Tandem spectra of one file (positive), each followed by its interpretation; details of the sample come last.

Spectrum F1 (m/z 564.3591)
50.928 <5> 76.997 <6> 89.060 <100> [C4H9O2+] 133.086 <63> [C6H13O3+] 177.112 <13> [C8H17O4+] 192.041 <7>
Assignment: dodecaethylene glycol, OCCOCCOCCOCCOCCOCCOCCOCCOCCOCCOCCOCCO; C24H50O13, [M+NH4]+. No standard was run. Retention time: 3.0 min.
Ranked candidates for C24H50O13 [M+NH4]+: dodecaethylene glycol, OCCOCCOCCOCCOCCOCCOCCOCCOCCOCCOCCOCCO (0.95) | other (0.05)

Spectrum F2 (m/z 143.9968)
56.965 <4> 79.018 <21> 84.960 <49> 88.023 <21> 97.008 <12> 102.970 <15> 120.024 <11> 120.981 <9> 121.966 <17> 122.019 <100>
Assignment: No confident match or formula. Retention time: 3.9 min.

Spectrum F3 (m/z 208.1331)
58.066 <6> [C3H8N+ (loss of C9H10O2)] 60.081 <5> [C3H10N+ (loss of C9H8O2)] 84.960 <4> 87.967 <3> 107.049 <4> [C7H7O+ (loss of C5H11NO)] 149.060 <100> [C9H9O2+ (loss of C3H9N)] 208.133 <86> [precursor]
Assignment: Composition C12H18NO2+; not identified further. Retention time: 0.3 min.

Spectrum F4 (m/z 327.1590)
95.016 <6> 203.033 <6> [C11H7O4+ (loss of C9H16)] 211.075 <7> [C14H11O2+ (loss of C6H12O2)] 239.070 <38> [C15H11O3+ (loss of C5H12O)] 253.086 <7> [C16H13O3+ (loss of C4H10O)] 259.097 <14> [C15H15O4+ (loss of C5H8)] 271.096 <35> [C16H15O4+ (loss of C4H8)] 285.112 <26> [C17H17O4+ (loss of C3H6)] 297.111 <16> 327.159 <100> [precursor]
Assignment: Likely formula C20H22O4 ([M+H]+, ion C20H23O4+). Class: Coumarins and derivatives. Retention time: 6.9 min.
Ranked candidates for C20H22O4 [M+H]+: Dentatin, C=CC(C)(C)c1c2c(c(OC)c3ccc(=O)oc13)C=CC(C)(C)O2 (0.40) | C=CC(C)(C)c1c(OC)c2c(c3ccc(=O)oc13)OC(C)(C)C=C2 (0.24) | other (0.36)

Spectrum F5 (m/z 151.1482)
57.070 <25> [C4H9+ (loss of C7H10)] 81.070 <7> [C6H9+ (loss of C5H10)] 87.004 <6> 95.086 <43> [C7H11+ (loss of C4H8)] 105.003 <6> 109.101 <55> [C8H13+ (loss of C3H6)] 123.117 <20> [C9H15+ (loss of C2H4)] 128.020 <21> 130.174 <4> 151.148 <100> [precursor]
Assignment: Composition C11H19+; not identified further. Retention time: 4.8 min.

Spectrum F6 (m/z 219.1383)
57.070 <11> [C4H9+ (loss of C10H10O2)] 83.049 <22> [C5H7O+ (loss of C9H12O)] 109.065 <53> [C7H9O+ (loss of C7H10O)] 135.081 <11> [C9H11O+ (loss of C5H8O)] 163.075 <26> [C10H11O2+ (loss of C4H8)] 172.952 <23> 173.132 <20> [C13H17+ (loss of CH2O2)] 191.143 <30> [C13H19O+ (loss of CO)] 201.128 <26> [C14H17O+ (loss of H2O)] 219.138 <100> [precursor]
Assignment: Composition C14H19O2+; not identified further. Retention time: 4.8 min.

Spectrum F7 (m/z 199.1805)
74.097 <100> [C4H12N+ (loss of C7H11NO)] 100.076 <38> [C5H10NO+ (loss of C6H13N)] 136.904 <8> 176.981 <38> 193.892 <5> 199.180 <43> [precursor]
Assignment: Likely formula C11H22N2O ([M+H]+, ion C11H23N2O+). Class: Organic carbonic acids and derivatives. Retention time: 1.3 min.
Ranked candidates for C11H22N2O [M+H]+: 3-cyclohexyl-1,1-diethylurea, CCN(CC)C(=O)NC1CCCCC1 (0.21) | other (0.79)

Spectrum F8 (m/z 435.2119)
115.075 <28> [C6H11O2+] 146.982 <33> [C2H5NaO4P+] 203.044 <4> [C6H13NaO4P+] 221.055 <6> [C6H15NaO5P+] 321.143 <100> [C12H27NaO6P+ (loss of C6H10O2)] 322.147 <3> 435.217 <4> [precursor]
Assignment: Likely formula C18H37O8P ([M+Na]+, ion C18H37NaO8P+). Class: Organic phosphoric acids and derivatives. Retention time: 6.2 min.
Ranked candidates for C18H37O8P [M+Na]+: bis(2-butoxyethyl) 2-(4-oxobutoxy)ethyl phosphate, CCCCOCCOP(=O)(OCCOCCCC)OCCOCCCC=O (0.11) | CCCCOCCOP(=O)(OCCOCCCC)OCCOC(=O)CCC (in silico) (0.08) | CCCCOCCOP(=O)(OCCOCCCC)OCCOC(=O)C(C)C (in silico) (0.03) | other (0.78)

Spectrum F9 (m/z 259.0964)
100.934 <1> 213.054 <4> [C13H9O3+ (loss of C2H6O)] 225.130 <1> 227.071 <14> [C14H11O3+ (loss of CH4O)] 228.076 <1> 229.050 <12> [C13H9O4+ (loss of C2H6)] 229.086 <3> [C14H13O3+ (loss of CH2O)] 230.053 <1> 244.073 <3> [C14H12O4+•] 259.096 <100> [precursor]
Assignment: Putatively Xanthoxyletin (C15H14O4, [M+H]+): c12cc3c(c(OC)c1ccc(=O)o2)C=CC(C)(C)O3. Class: Coumarins and derivatives. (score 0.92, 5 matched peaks). Retention time: 5.5 min.

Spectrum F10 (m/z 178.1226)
58.066 <20> [C3H8N+ (loss of C8H8O)] 88.022 <4> 91.054 <12> [C7H7+ (loss of C4H9NO)] 119.049 <46> [C8H7O+ (loss of C3H9N)] 120.053 <2> 155.975 <3> 178.123 <100> [precursor]
Assignment: Composition C11H16NO+; not identified further. Retention time: 0.3 min.
Ranked candidates for C11H16NO [M]+: (3-formylphenyl)methyl-trimethylazanium, C[N+](C)(C)Cc1cccc(C=O)c1 (0.34) | (2-formylphenyl)methyl-trimethylazanium, C[N+](C)(C)Cc1ccccc1C=O (0.27) | trimethyl(phenacyl)azanium, C[N+](C)(C)CC(=O)c1ccccc1 (0.16) | (4-formylphenyl)methyl-trimethylazanium, C[N+](C)(C)Cc1ccc(C=O)cc1 (0.04) | other (0.19)

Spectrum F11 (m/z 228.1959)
69.070 <38> [C5H9+ (loss of C8H17NO2)] 81.070 <50> [C6H9+ (loss of C7H17NO2)] 83.086 <50> [C6H11+ (loss of C7H15NO2)] 95.086 <100> [C7H11+ (loss of C6H15NO2)] 109.101 <72> [C8H13+ (loss of C5H13NO2)] 159.102 <47> 175.148 <88> [C13H19+ (loss of 2 H2O + NH3)] 183.045 <60>
Assignment: Composition C13H26NO2+; not identified further. Retention time: 4.7 min.

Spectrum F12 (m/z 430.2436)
81.070 <8> [C6H9+] 84.081 <7> [C5H10N+] 99.044 <5> [C5H7O2+] 102.091 <7> [C5H12NO+] 115.039 <11> [C5H7O3+] 123.117 <26> [C9H15+] 159.065 <26> [C7H11O4+] 216.123 <100> [C10H18NO4+] 242.138 <5> [C12H20NO4+ (loss of C9H16O4)] 430.243 <25> [precursor]
Assignment: Composition C21H36NO8+; not identified further. Class: Carboxylic acids and derivatives. Retention time: 3.1 min.

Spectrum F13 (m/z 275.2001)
95.086 <24> [C7H11+ (loss of C11H16O2)] 119.086 <18> [C9H11+ (loss of C9H16O2)] 121.101 <16> [C9H13+ (loss of C9H14O2)] 133.101 <28> [C10H13+ (loss of C8H14O2)] 135.117 <27> [C10H15+ (loss of C8H12O2)] 147.117 <21> [C11H15+ (loss of C7H12O2)] 161.132 <22> [C12H17+ (loss of C6H10O2)] 175.148 <17> [C13H19+ (loss of C5H8O2)] 257.190 <17> [C18H25O+ (loss of H2O)] 275.200 <100> [precursor]
Assignment: Composition C18H27O2+; not identified further. Retention time: 5.1 min.

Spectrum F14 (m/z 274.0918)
60.045 <11> [C2H6NO+] 121.028 <100> [C7H5O2+ (loss of C4H11NO5)] 150.055 <10> [C8H8NO2+ (loss of C3H8O5)] 151.039 <23> [C8H7O3+ (loss of C3H9NO4)] 167.034 <47> [C8H7O4+ (loss of C3H9NO3)] 179.034 <19> [C9H7O4+ (loss of C2H9NO3)] 196.061 <22> [C9H10NO4+ (loss of C2H6O3)] 197.045 <43> [C9H9O5+ (loss of C2H7NO2)] 214.071 <11> [C9H12NO5+ (loss of C2H4O2)] 274.094 <46> [precursor]
Assignment: Likely formula C11H19NO9 ([M+H-2H2O]+, ion C11H16NO7+). Class: Organooxygen compounds. Retention time: 0.2 min.
Ranked candidates: N-acetylneuraminate, CC(=O)NC1C(O)CC(O)(C(=O)O)OC1C(O)C(O)CO as [M+H-2H2O]+ (0.30) | 5-N-Acetyl-2-deoxy-2,3-didehydro-neuraminic acid, CC(=O)NC1C(O)C=C(C(=O)O)OC1C(O)C(O)CO as [M+H-H2O]+ (0.21) | N-acetyl-2,7-anhydro-alpha-neuraminic acid, CC(=O)NC1C(O)CC2(C(=O)O)OC(C(O)CO)C1O2 as [M+H-H2O]+ (0.04) | CC(=O)NC1C2CC(O)(OC1C(O)C(O)CO)C(=O)O2 as [M+H-H2O]+ (0.04) | other (0.41)

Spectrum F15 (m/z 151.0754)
79.054 <5> [C6H7+ (loss of C3H4O2)] 87.004 <22> 88.004 <18> 95.085 <10> [C7H11+ (loss of C2O2)] 97.009 <12> 105.070 <92> [C8H9+ (loss of CH2O2)] 113.964 <11> 128.019 <10> 133.065 <47> [C9H9O+ (loss of H2O)] 151.075 <100> [precursor]
Assignment: Likely formula C9H10O2 ([M+H]+, ion C9H11O2+). Retention time: 6.1 min.
Ranked candidates for C9H10O2 [M+H]+: Hydrocinnamic acid, O=C(O)CCc1ccccc1 (0.30) | CC(=O)c1cc(C)ccc1O (0.05) | other (0.65)

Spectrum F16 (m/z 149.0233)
90.903 <3> 93.070 <3> 105.034 <10> [C7H5O+ (loss of CO2)] 105.963 <5> 121.029 <19> [C7H5O2+ (loss of CO)] 121.102 <3> 149.023 <100> [precursor]
Assignment: Composition C8H5O3+; not identified further. Retention time: 5.9 min.

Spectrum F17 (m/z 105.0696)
53.039 <3> [C4H5+ (loss of C4H4)] 64.928 <1> 65.039 <1> 79.054 <21> [C6H7+ (loss of C2H2)] 80.058 <1> 95.049 <3> 103.054 <14> 105.070 <100> [precursor]
Assignment: Composition C8H9+; not identified further. Retention time: 5.1 min.

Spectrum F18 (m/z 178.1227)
58.066 <16> [C3H8N+ (loss of C8H8O)] 88.022 <23> 91.054 <7> [C7H7+ (loss of C4H9NO)] 97.956 <3> 119.049 <61> [C8H7O+ (loss of C3H9N)] 141.970 <4> 155.975 <20> 172.952 <10> 178.123 <100> [precursor]
Assignment: Composition C11H16NO+; not identified further. Retention time: 1.8 min.
Ranked candidates for C11H16NO [M]+: trimethyl(phenacyl)azanium, C[N+](C)(C)CC(=O)c1ccccc1 (0.23) | (3-formylphenyl)methyl-trimethylazanium, C[N+](C)(C)Cc1cccc(C=O)c1 (0.18) | (2-formylphenyl)methyl-trimethylazanium, C[N+](C)(C)Cc1ccccc1C=O (0.17) | (4-formylphenyl)methyl-trimethylazanium, C[N+](C)(C)Cc1ccc(C=O)cc1 (0.04) | other (0.38)

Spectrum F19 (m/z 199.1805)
74.097 <100> [C4H12N+ (loss of C7H11NO)] 100.076 <37> [C5H10NO+ (loss of C6H13N)] 136.904 <5> 176.981 <31> 199.180 <32> [precursor]
Assignment: Likely formula C11H22N2O ([M+H]+, ion C11H23N2O+). Class: Organic carbonic acids and derivatives. Retention time: 1.8 min.
Ranked candidates for C11H22N2O [M+H]+: 3-cyclohexyl-1,1-diethylurea, CCN(CC)C(=O)NC1CCCCC1 (0.21) | other (0.79)

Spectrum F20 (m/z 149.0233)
105.034 <6> [C7H5O+ (loss of CO2)] 105.963 <8> 121.029 <19> [C7H5O2+ (loss of CO)] 149.023 <100> [precursor]
Assignment: Composition C8H5O3+; not identified further. Retention time: 6.5 min.

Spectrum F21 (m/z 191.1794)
69.070 <12> [C5H9+ (loss of C9H14)] 83.086 <23> [C6H11+ (loss of C8H12)] 95.086 <30> [C7H11+ (loss of C7H12)] 105.963 <29> 107.086 <46> [C8H11+ (loss of C6H12)] 109.102 <28> [C8H13+ (loss of C6H10)] 121.101 <70> [C9H13+ (loss of C5H10)] 135.117 <85> [C10H15+ (loss of C4H8)] 149.132 <13> [C11H17+ (loss of C3H6)] 191.179 <100> [precursor]
Assignment: Composition C14H23+; not identified further. Retention time: 5.5 min.

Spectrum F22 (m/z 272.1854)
58.066 <100> [C3H8N+] 81.070 <10> [C6H9+ (loss of C8H17NO4)] 84.081 <4> [C5H10N+ (loss of C9H16O4)] 84.960 <4> 123.116 <22> [C9H15+ (loss of C5H11NO4)] 140.143 <5> [C9H18N+ (loss of C5H8O4)] 192.911 <4> 238.919 <3> 248.900 <3> 272.185 <80> [precursor]
Assignment: Likely formula C14H25NO4 ([M+H]+, ion C14H26NO4+). Class: Fatty Acyls. Retention time: 2.2 min.
Ranked candidates for C14H25NO4 [M+H]+: COC(=O)CCC(=O)OC1CC(C)(C)NC(C)(C)C1 (0.25) | CC1(C)CC(OC(=O)CCCC(=O)O)CC(C)(C)N1 (0.23) | CC(CC(=O)OC1CC(C)(C)NC(C)(C)C1)C(=O)O (0.04) | other (0.48)

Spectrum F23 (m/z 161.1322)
67.055 <6> [C5H7+ (loss of C7H10)] 69.070 <5> [C5H9+ (loss of C7H8)] 81.070 <17> [C6H9+ (loss of C6H8)] 91.054 <15> [C7H7+ (loss of C5H10)] 93.070 <11> [C7H9+ (loss of C5H8)] 95.085 <5> [C7H11+ (loss of C5H6)] 105.070 <47> [C8H9+ (loss of C4H8)] 119.086 <45> [C9H11+ (loss of C3H6)] 133.101 <33> [C10H13+ (loss of C2H4)] 161.132 <100> [precursor]
Assignment: Composition C12H17+; not identified further. Retention time: 5.1 min.

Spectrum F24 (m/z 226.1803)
81.070 <25> [C6H9+ (loss of C7H15NO2)] 83.086 <35> [C6H11+ (loss of C7H13NO2)] 95.086 <23> [C7H11+ (loss of C6H13NO2)] 97.101 <17> [C7H13+ (loss of C6H11NO2)] 107.085 <23> [C8H11+ (loss of C5H13NO2)] 121.101 <18> [C9H13+ (loss of C4H11NO2)] 163.148 <32> [C12H19+ (loss of CH5NO2)] 173.133 <8> [C13H17+ (loss of 2 H2O + NH3)] 180.175 <79> [C12H22N+ (loss of CH2O2)] 226.180 <100> [precursor]
Assignment: Composition C13H24NO2+; not identified further. Retention time: 4.3 min.

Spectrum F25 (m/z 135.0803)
91.054 <14> [C7H7+ (loss of C2H4O)] 105.070 <9> [C8H9+ (loss of CH2O)] 107.049 <4> [C7H7O+ (loss of C2H4)] 107.086 <100> [C8H11+ (loss of CO)] 108.089 <6> 109.065 <4> 135.080 <14> [precursor]
Assignment: Composition C9H11O+; not identified further. Class: Benzene and substituted derivatives. Retention time: 5.5 min.

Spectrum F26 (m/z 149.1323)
67.055 <7> [C5H7+ (loss of C6H10)] 69.070 <8> [C5H9+ (loss of C6H8)] 79.054 <8> [C6H7+ (loss of C5H10)] 81.070 <32> [C6H9+ (loss of C5H8)] 93.070 <37> [C7H9+ (loss of C4H8)] 95.085 <4> [C7H11+ (loss of C4H6)] 107.086 <33> [C8H11+ (loss of C3H6)] 121.028 <7> 121.101 <17> [C9H13+ (loss of C2H4)] 149.133 <100> [precursor]
Assignment: Composition C11H17+; not identified further. Retention time: 5.7 min.

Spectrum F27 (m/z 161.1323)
67.054 <6> [C5H7+ (loss of C7H10)] 81.070 <17> [C6H9+ (loss of C6H8)] 91.054 <18> [C7H7+ (loss of C5H10)] 93.070 <14> [C7H9+ (loss of C5H8)] 105.070 <44> [C8H9+ (loss of C4H8)] 107.086 <6> [C8H11+ (loss of C4H6)] 119.086 <46> [C9H11+ (loss of C3H6)] 119.957 <5> 133.101 <30> [C10H13+ (loss of C2H4)] 161.133 <100> [precursor]
Assignment: Composition C12H17+; not identified further. Retention time: 5.7 min.

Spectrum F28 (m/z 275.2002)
81.070 <10> [C6H9+ (loss of C12H18O2)] 95.085 <9> [C7H11+ (loss of C11H16O2)] 105.071 <9> [C8H9+ (loss of C10H18O2)] 133.101 <24> [C10H13+ (loss of C8H14O2)] 135.117 <24> [C10H15+ (loss of C8H12O2)] 147.117 <11> [C11H15+ (loss of C7H12O2)] 161.133 <12> [C12H17+ (loss of C6H10O2)] 215.180 <8> [C16H23+ (loss of C2H4O2)] 256.265 <8> 275.201 <100> [precursor]
Assignment: Composition C18H27O2+; not identified further. Retention time: 5.7 min.

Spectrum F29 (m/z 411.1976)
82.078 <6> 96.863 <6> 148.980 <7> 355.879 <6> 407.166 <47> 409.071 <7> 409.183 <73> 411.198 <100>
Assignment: No annotation. Retention time: 5.2 min.

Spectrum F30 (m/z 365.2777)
65.095 <2> 126.052 <55> [C4H9NNaO2+] 138.056 <3> [C7H8NO2+] 142.078 <3> 164.061 <4> 193.116 <3> 240.232 <38> [C15H30NO+ (loss of C4H8NNaO2)] 262.214 <58> [C15H29NNaO+ (loss of C4H9NO2)] 307.272 <72> [C17H36N2NaO+ (loss of C2H2O2)] 365.277 <100> [precursor]
Assignment: [M+Na]+ of C19H38N2O3: Lauramidopropyl betaine, CCCCCCCCCCCC(=O)NCCC[N+](C)(C)CC(=O)[O-], or an isomer much like it. Retention time: 4.9 min.
Ranked candidates for C19H38N2O3 [M+Na]+: Lauramidopropyl betaine, CCCCCCCCCCCC(=O)NCCC[N+](C)(C)CC(=O)[O-] (0.94) | other (0.06)

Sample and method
Mass spectrometer: Q Exactive
Run type: standard
Method: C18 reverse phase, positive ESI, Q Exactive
Dataset: ONR Primary Bile acids
Keywords: GNPS, Metabolomics, Bile acids
Repository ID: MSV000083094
